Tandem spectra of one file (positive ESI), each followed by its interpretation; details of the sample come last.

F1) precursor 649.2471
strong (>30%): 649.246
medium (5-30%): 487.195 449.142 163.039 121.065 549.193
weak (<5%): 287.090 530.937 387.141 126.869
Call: Ion C30H42NaO14+, likely [M+Na]+ of C30H42O14; structure open. Confidence 0.90. Retention time: 6.3 min.
Peaks: 649.246 C30H42NaO14+ precursor; 549.193 C25H34NaO12+; 487.195 C24H32NaO9+; 449.142 C20H26NaO10+; 387.141 C19H24NaO7+; 287.090 C14H16NaO5+; 121.065 C8H9O+

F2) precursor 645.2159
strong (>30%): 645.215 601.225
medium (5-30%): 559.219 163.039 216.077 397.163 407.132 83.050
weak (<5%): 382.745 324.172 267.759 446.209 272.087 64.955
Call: Ion C30H38NaO14+, likely [M+Na]+ of C30H38O14; structure open. Class: Lignan glycosides. Confidence 0.95. Retention time: 6.3 min.
Peaks: 645.215 C30H38NaO14+ precursor; 601.225 C29H38NaO12+ loss of CO2; 559.219 C29H35O11+ loss of CH3NaO3; 407.132 C18H24NaO9+; 397.163 C21H26NaO6+; 216.077 C11H13NaO3+•; 83.050 C5H7O+

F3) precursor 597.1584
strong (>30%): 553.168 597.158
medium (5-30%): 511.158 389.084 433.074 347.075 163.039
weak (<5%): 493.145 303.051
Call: Ion C28H30NaO13+, likely [M+Na]+ of C28H30O13; structure open. Class: Organooxygen compounds. Confidence 0.99. Retention time: 6.4 min.
Peaks: 597.158 C28H30NaO13+ precursor; 553.168 C27H30NaO11+ loss of CO2; 511.158 C25H28NaO10+ loss of C3H2O3; 433.074 C18H18NaO11+; 389.084 C17H18NaO9+; 347.075 C15H16NaO8+

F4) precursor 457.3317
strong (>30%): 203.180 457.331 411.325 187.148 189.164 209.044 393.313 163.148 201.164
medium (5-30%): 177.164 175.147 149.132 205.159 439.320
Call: Level 3: related to the [M+H]+ ion of Maslinic acid, CC1(C)CCC2(C(=O)O)CCC3(C)C(=CCC4C5(C)CC(O)C(O)C(C)(C)C5CCC43C)C2C1, with -CH4 (-16.0313 Da). That gives C29H44O4 ([M+H]+). The formula is firmer than the structure. Retention time: 6.4 min.
Peaks: 457.331 C29H45O4+ precursor; 411.325 C28H43O2+ loss of CH2O2; 205.159 C14H21O+; 203.180 C15H23+; 201.164 C15H21+; 189.164 C14H21+; 187.148 C14H19+; 177.164 C13H21+; 175.147 C13H19+; 163.148 C12H19+; 149.132 C11H17+

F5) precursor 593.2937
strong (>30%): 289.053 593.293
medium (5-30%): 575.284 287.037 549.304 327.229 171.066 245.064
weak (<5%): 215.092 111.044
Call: Ion C29H46NaO11+, likely [M+Na]+ of C29H46O11; structure open. Confidence 0.95. Retention time: 6.4 min.
Peaks: 593.293 C29H46NaO11+ precursor; 575.284 C29H44NaO10+ loss of H2O; 549.304 C28H46NaO9+ loss of CO2; 327.229 C20H32NaO2+; 289.053 C9H14NaO9+; 287.037 C9H12NaO9+; 245.064 C8H14NaO7+; 171.066 C8H11O4+

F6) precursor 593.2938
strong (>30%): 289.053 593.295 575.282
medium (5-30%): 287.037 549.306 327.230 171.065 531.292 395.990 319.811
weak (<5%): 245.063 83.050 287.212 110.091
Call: Ion C29H46NaO11+, likely [M+Na]+ of C29H46O11; structure open. Class: Prenol lipids. Confidence 0.95. Retention time: 6.4 min.
Peaks: 593.295 C29H46NaO11+ precursor; 575.282 C29H44NaO10+ loss of H2O; 549.306 C28H46NaO9+ loss of CO2; 531.292 C28H44NaO8+ loss of CH2O3; 327.230 C20H32NaO2+; 289.053 C9H14NaO9+; 287.037 C9H12NaO9+; 245.063 C8H14NaO7+; 171.065 C8H11O4+; 83.050 C5H7O+

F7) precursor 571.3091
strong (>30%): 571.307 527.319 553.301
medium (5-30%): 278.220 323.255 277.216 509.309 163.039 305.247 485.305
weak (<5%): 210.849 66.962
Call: Ion C27H48NaO11+, likely [M+Na]+ of C27H48O11; structure open. Confidence 0.92. Retention time: 6.4 min.
Peaks: 571.307 C27H48NaO11+ precursor; 527.319 C26H48NaO9+ loss of CO2; 509.309 C26H46NaO8+ loss of CH2O3; 305.247 C20H33O2+; 277.216 C18H29O2+

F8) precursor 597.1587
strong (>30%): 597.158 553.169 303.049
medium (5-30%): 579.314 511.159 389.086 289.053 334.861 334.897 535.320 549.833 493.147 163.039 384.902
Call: Ion C28H30NaO13+, likely [M+Na]+ of C28H30O13; structure open. Class: Organooxygen compounds. Confidence 0.93. Retention time: 6.5 min.
Peaks: 597.158 C28H30NaO13+ precursor; 553.169 C27H30NaO11+ loss of CO2; 511.159 C25H28NaO10+ loss of C3H2O3; 493.147 C25H26NaO9+; 389.086 C19H17O9+; 303.049 C15H11O7+; 289.053 C9H14NaO9+

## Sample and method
Species: Euthamia graminifolia
Instrument: Orbitrap Fusion
Run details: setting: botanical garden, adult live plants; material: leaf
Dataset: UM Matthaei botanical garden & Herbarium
